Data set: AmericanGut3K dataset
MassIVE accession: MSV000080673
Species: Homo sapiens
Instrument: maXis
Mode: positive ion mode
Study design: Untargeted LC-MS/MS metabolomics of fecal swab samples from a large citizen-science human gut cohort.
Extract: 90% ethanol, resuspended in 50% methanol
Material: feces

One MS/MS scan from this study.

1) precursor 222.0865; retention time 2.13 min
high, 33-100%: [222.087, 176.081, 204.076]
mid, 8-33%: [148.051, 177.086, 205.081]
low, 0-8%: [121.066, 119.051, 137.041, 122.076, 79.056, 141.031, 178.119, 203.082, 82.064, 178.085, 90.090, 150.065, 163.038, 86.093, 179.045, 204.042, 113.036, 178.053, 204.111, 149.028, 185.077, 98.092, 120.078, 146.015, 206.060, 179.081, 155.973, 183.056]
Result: Likely formula C10H11N3O3 ([M+H]+, ion C10H12N3O3+).
Chance of each structure for C10H11N3O3 [M+H]+: 4-(3-oxo-[1,2,4]triazolo[4,3-a]pyridin-2-yl)butanoic acid, O=C(O)CCCn1nc2ccccn2c1=O (in silico) (12%); something else (88%)
Peak assignments: 222.087 = C10H12N3O3+ (precursor); 204.076 = C10H10N3O2+; 176.081 = C9H10N3O+; 163.038 = C9H7O3+; 150.065 = C7H8N3O+; 148.051 = C9H8O2+•; 82.064 = C5H8N+
